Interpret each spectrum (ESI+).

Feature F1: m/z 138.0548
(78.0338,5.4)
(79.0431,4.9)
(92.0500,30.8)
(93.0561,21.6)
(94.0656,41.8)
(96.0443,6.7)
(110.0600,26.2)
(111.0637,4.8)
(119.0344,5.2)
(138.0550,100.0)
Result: Ion formula C7H8NO2+; adduct and structure open. Likely class: Pyridines and derivatives. tR 0.3 min.
Peak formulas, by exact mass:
  78.0338 C5H4N+
  92.0500 C6H6N+
  94.0656 C6H8N+
  96.0443 C5H6NO+
  110.0600 C6H8NO+
  138.0550 C7H8NO2+ precursor

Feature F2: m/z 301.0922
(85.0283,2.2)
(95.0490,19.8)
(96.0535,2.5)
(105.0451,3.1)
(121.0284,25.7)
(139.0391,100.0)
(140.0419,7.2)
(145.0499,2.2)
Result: Likely formula C13H16O8 ([M+H]+, ion C13H17O8+). Likely class: Organooxygen compounds. tR 0.5 min.
Chance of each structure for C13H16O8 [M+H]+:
  Benzoic acid + 1O, O-Hex, O=C(O)c1ccc(OC2OC(CO)C(O)C(O)C2O)cc1: 10%
  1-(4-Hydroxybenzoyl)glucose, O=C(OC1OC(CO)C(O)C(O)C1O)c1ccc(O)cc1: 9%
  none of these: 81%
Peak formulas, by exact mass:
  95.0490 C6H7O+
  121.0284 C7H5O2+
  139.0391 C7H7O3+

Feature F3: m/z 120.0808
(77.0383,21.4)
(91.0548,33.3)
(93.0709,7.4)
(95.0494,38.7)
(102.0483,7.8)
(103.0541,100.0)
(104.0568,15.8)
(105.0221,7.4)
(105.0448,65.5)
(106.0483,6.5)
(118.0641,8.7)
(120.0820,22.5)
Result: Ion formula C8H10N+; adduct and structure open. Possibly formed in the source. tR 0.5 min.
Peak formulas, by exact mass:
  77.0383 C6H5+
  91.0548 C7H7+
  93.0709 C7H9+
  103.0541 C8H7+
  120.0820 C8H10N+ precursor

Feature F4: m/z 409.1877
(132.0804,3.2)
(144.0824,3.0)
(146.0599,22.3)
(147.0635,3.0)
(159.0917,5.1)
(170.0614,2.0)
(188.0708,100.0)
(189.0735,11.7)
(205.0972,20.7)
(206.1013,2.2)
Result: Ion formula C22H25N4O4+; adduct and structure open. Likely class: Indoles and derivatives. tR 1.0 min.
Chance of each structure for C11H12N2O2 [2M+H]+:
  Tryptophan, NC(Cc1c[nH]c2ccccc12)C(=O)O: 30%
  none of these: 70%
Peak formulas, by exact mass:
  146.0599 C9H8NO+
  159.0917 C10H11N2+
  188.0708 C11H10NO2+
  205.0972 C11H13N2O2+

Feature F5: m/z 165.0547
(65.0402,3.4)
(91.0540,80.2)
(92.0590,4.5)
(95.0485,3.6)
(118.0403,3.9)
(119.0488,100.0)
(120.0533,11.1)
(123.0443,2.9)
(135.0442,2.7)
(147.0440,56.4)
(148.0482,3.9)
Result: Ion formula C9H9O3+; adduct and structure open. Likely class: Cinnamic acids and derivatives. tR 2.0 min.
Peak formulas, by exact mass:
  91.0540 C7H7+
  119.0488 C8H7O+
  147.0440 C9H7O2+

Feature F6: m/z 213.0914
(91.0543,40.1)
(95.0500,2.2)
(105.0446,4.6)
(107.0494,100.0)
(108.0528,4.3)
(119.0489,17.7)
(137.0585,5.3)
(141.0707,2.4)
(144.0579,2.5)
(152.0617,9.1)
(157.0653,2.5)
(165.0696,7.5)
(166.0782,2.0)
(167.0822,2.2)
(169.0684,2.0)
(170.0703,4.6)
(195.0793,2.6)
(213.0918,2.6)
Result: Ion formula C14H13O2+; adduct and structure open. tR 2.0 min.
Peak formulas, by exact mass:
  91.0543 C7H7+
  107.0494 C7H7O+
  119.0489 C8H7O+
  165.0696 C13H9+
  213.0918 C14H13O2+ precursor

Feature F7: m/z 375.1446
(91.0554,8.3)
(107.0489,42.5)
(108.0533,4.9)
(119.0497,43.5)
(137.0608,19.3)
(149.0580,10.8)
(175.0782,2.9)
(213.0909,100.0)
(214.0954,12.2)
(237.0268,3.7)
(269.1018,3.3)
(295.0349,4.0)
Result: Ion formula C20H23O7+; adduct and structure open. tR 2.0 min.
Peak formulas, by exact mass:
  107.0489 C7H7O+
  119.0497 C8H7O+
  137.0608 C8H9O2+
  213.0909 C14H13O2+

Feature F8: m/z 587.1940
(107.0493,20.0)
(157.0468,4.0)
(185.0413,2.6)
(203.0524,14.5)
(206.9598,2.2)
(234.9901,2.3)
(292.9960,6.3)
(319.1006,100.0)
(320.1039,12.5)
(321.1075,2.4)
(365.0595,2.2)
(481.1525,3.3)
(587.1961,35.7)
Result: Likely formula C24H36O15 ([M+Na]+, ion C24H36NaO15+). Likely class: Fatty Acyls. tR 2.1 min.
Chance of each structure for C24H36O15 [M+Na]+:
  CC(C)(OC1OC(CO)C(O)C(O)C1O)C(O)C(=O)OCc1ccc(OC2OC(CO)C(O)C(O)C2O)cc1: 45%
  CC(C)(O)C(OC1OC(CO)C(O)C(O)C1O)C(=O)OCc1ccc(OC2OC(CO)C(O)C(O)C2O)cc1 (in silico): 3%
  none of these: 52%
Peak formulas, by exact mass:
  107.0493 C7H7O+
  203.0524 C6H12NaO6+
  319.1006 C11H20NaO9+
  587.1961 C24H36NaO15+ precursor

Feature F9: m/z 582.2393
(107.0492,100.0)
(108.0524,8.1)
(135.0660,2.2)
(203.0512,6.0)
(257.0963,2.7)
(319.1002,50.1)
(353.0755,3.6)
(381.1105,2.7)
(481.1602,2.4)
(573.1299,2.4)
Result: Ion formula C24H40NO15+; adduct and structure open. Likely class: Fatty Acyls. This ion alone may not settle the call. tR 2.1 min.
Peak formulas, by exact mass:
  107.0492 C7H7O+
  319.1002 C23H13NO+•

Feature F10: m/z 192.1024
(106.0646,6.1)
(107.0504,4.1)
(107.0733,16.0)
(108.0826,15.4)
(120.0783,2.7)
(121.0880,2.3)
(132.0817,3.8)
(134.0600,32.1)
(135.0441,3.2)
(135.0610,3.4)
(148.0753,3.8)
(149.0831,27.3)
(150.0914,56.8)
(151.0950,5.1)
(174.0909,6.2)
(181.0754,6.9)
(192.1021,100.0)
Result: Ion formula C11H14NO2+; adduct and structure open. Likely class: Pyridines and derivatives. tR 2.7 min.
Peak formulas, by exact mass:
  106.0646 C7H8N+
  107.0733 C7H9N+•
  132.0817 C9H10N+
  134.0600 C8H8NO+
  135.0441 C8H7O2+
  148.0753 C9H10NO+
  149.0831 C9H11NO+•
  150.0914 C9H12NO+
  174.0909 C11H12NO+
  192.1021 C11H14NO2+ precursor

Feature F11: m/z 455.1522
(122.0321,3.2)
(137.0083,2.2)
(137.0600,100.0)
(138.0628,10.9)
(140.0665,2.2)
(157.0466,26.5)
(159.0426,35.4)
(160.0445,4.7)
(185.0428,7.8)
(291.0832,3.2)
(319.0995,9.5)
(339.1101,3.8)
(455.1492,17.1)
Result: Likely formula C19H28O11 ([M+Na]+, ion C19H28NaO11+). tR 2.9 min.
Peak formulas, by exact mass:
  137.0600 C8H9O2+
  157.0466 C5H10NaO4+
  159.0426 C8H8NaO2+
  185.0428 C6H10NaO5+
  319.0995 C11H20NaO9+
  455.1492 C19H28NaO11+ precursor

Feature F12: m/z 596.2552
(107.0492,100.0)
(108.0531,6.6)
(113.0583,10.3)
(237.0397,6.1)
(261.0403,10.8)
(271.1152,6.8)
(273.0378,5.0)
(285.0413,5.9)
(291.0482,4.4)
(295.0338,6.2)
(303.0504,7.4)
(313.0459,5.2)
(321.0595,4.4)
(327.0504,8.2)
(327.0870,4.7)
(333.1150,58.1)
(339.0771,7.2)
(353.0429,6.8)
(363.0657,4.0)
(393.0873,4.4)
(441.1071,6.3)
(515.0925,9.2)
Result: Likely formula C25H38O15 ([M+NH4]+, ion C25H42NO15+). This ion alone may not settle the call. tR 3.1 min.
Peak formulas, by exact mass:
  107.0492 C7H7O+
  237.0397 C11H9O6+
  261.0403 C13H9O6+
  285.0413 C15H9O6+
  303.0504 C15H11O7+
  321.0595 C15H13O8+
  327.0504 C17H11O7+
  327.0870 C18H15O6+
  339.0771 C8H19O14+
  393.0873 C11H21O15+

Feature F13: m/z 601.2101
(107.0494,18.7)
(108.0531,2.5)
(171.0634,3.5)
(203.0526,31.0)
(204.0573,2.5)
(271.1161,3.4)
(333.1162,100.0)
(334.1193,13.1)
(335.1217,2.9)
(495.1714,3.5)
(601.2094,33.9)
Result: Likely formula C25H38O15 ([M+Na]+, ion C25H38NaO15+). Likely class: Organooxygen compounds. tR 3.1 min.
Chance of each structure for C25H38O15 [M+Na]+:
  CCC(C)(OC1OC(CO)C(O)C(O)C1O)C(O)C(=O)OCc1ccc(OC2OC(CO)C(O)C(O)C2O)cc1 (in silico): 11%
  CCC(C)(O)C(OC1OC(CO)C(O)C(O)C1O)C(=O)OCc1ccc(OC2OC(CO)C(O)C(O)C2O)cc1 (in silico): 3%
  none of these: 86%
Peak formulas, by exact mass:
  107.0494 C7H7O+
  203.0526 C6H12NaO6+
  333.1162 C12H22NaO9+
  601.2094 C25H38NaO15+ precursor

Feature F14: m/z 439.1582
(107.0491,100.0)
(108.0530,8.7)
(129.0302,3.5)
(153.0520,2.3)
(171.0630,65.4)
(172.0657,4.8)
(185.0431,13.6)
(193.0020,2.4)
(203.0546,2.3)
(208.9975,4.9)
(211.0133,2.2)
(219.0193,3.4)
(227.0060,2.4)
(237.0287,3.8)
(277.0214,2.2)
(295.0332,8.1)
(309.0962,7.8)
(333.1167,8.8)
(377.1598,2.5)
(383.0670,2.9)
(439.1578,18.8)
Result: Ion formula C19H28NaO10+; adduct and structure open. Likely class: Organooxygen compounds. tR 3.1 min.
Peak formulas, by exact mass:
  107.0491 C7H7O+
  171.0630 C6H12NaO4+
  185.0431 C6H10NaO5+
  439.1578 C19H28NaO10+ precursor

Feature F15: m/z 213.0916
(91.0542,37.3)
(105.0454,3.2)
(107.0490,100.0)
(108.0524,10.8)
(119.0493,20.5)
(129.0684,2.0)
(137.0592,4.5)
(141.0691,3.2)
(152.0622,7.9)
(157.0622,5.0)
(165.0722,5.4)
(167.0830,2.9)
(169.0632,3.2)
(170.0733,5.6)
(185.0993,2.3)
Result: Ion formula C14H13O2+; adduct and structure open. tR 3.2 min.
Peak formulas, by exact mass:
  91.0542 C7H7+
  107.0490 C7H7O+
  119.0493 C8H7O+
  137.0592 C8H9O2+

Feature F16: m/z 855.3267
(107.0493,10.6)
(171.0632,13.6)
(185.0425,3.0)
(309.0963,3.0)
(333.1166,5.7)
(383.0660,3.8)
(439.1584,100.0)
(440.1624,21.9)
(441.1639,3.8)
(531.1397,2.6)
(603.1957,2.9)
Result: Ion formula C38H56NaO20+; adduct and structure open. Likely class: Organooxygen compounds. tR 3.2 min.
Peak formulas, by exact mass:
  107.0493 C7H7O+
  171.0632 C6H12NaO4+

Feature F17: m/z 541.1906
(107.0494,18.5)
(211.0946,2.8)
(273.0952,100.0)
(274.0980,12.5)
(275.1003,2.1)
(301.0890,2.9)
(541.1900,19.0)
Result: Likely formula C23H34O13 ([M+Na]+, ion C23H34NaO13+). Likely class: Organooxygen compounds. tR 3.5 min.
Peak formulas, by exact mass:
  107.0494 C7H7O+
  273.0952 C10H18NaO7+
  541.1900 C23H34NaO13+ precursor

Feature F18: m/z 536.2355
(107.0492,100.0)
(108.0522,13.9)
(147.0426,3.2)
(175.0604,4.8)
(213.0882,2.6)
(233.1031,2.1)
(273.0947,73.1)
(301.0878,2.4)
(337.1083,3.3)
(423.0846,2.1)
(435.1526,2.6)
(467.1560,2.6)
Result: Likely formula C23H34O13 ([M+NH4]+, ion C23H38NO13+). Likely class: Organooxygen compounds. This ion alone may not settle the call. tR 3.5 min.
Peak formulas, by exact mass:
  107.0492 C7H7O+
  175.0604 C7H11O5+

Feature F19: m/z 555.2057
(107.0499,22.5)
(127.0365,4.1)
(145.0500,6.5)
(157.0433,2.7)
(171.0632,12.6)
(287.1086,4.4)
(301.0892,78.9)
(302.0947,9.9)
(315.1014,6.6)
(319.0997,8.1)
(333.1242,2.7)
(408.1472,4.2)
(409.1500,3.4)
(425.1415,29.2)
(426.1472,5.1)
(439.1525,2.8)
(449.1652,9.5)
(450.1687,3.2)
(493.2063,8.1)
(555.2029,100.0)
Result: Likely formula C24H36O13 ([M+Na]+, ion C24H36NaO13+). Likely class: Organooxygen compounds. tR 3.7 min.
Peak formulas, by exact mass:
  107.0499 C7H7O+
  127.0365 C4H8NaO3+
  145.0500 C6H9O4+
  171.0632 C6H12NaO4+
  287.1086 C20H15O2+
  301.0892 C11H18NaO8+
  319.0997 C11H20NaO9+
  409.1500 C20H25O9+
  425.1415 C18H26NaO10+
  493.2063 C23H34NaO10+
  555.2029 C24H36NaO13+ precursor

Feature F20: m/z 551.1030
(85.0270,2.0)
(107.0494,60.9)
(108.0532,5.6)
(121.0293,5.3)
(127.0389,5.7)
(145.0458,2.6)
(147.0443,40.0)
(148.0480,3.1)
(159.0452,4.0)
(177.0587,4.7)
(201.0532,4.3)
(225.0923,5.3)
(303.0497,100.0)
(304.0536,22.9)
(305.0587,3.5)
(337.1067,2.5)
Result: Ion formula C24H23O15+; adduct and structure open. tR 4.1 min.
Peak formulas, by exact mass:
  107.0494 C7H7O+
  121.0293 C7H5O2+
  127.0389 C6H7O3+
  147.0443 C9H7O2+
  225.0923 C15H13O2+
  303.0497 C15H11O7+

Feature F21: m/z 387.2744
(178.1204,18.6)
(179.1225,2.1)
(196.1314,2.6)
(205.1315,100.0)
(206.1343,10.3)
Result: Ion formula C20H36N4NaO2+; adduct and structure open. tR 4.1 min.
Peak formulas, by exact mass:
  178.1204 C9H17NNaO+
  205.1315 C10H18N2NaO+

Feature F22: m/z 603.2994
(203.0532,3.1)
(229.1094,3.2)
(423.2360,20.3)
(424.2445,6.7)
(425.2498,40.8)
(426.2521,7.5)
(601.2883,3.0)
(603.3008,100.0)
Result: Likely formula C27H48O13 ([M+Na]+, ion C27H48NaO13+). tR 4.2 min.
Chance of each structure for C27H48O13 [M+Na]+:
  C=CC(C)(CCC=C(C)CCC(OC1OC(CO)C(O)C(O)C1O)C(C)(C)O)OC1OC(CO)C(O)C(O)C1O (in silico): 13%
  C=CC(C)(CCC=C(C)CCC(O)C(C)(C)OC1OC(CO)C(O)C(O)C1O)OC1OC(CO)C(O)C(O)C1O (in silico): 5%
  none of these: 82%
Peak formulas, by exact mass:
  203.0532 C6H12NaO6+
  423.2360 C21H36NaO7+
  425.2498 C21H38NaO7+
  603.3008 C27H48NaO13+ precursor

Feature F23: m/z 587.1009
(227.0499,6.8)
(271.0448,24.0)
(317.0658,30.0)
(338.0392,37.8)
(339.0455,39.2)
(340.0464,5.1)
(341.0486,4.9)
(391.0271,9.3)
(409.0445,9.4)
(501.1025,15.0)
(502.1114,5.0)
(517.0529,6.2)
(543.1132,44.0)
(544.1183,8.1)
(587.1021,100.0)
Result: Likely formula C25H24O15 ([M+Na]+, ion C25H24NaO15+). Likely class: Flavonoids. tR 4.2 min.
Chance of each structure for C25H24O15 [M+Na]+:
  Isorhamnetin 3-(6''-malonylglucoside), COc1cc(-c2oc3cc(O)cc(O)c3c(=O)c2OC2OC(COC(=O)CC(=O)O)C(O)C(O)C2O)ccc1O: 24%
  COc1cc(O)c2c(=O)c(OC3OC(COC(=O)CC(=O)O)C(O)C(O)C3O)c(-c3ccc(O)c(O)c3)oc2c1 (in silico): 12%
  none of these: 64%
Peak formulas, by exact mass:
  271.0448 C11H11O8+
  317.0658 C16H13O7+
  338.0392 C16H11NaO7+•
  391.0271 C15H12NaO11+
  543.1132 C24H24NaO13+
  587.1021 C25H24NaO15+ precursor

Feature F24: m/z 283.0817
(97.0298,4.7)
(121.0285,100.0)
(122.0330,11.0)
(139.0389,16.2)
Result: Ion formula C13H15O7+; adduct and structure open. tR 4.3 min.
Peak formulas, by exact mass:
  121.0285 C7H5O2+
  139.0389 C7H7O3+

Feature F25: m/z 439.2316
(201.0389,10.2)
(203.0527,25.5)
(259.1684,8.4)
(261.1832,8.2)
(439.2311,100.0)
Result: Likely formula C21H36O8 ([M+Na]+, ion C21H36NaO8+). Likely class: Prenol lipids. tR 4.5 min.
Peak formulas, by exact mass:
  201.0389 C8H9O6+
  203.0527 C6H12NaO6+
  259.1684 C15H24NaO2+
  261.1832 C15H26NaO2+
  439.2311 C21H36NaO8+ precursor

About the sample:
Source given for the study: food metagenome
Acquired on: maXis
Method: dilution 1x
Material: zucchini blossom
Title: GFOP - subsets - Qemistree
Tags: food, global foodomics
MassIVE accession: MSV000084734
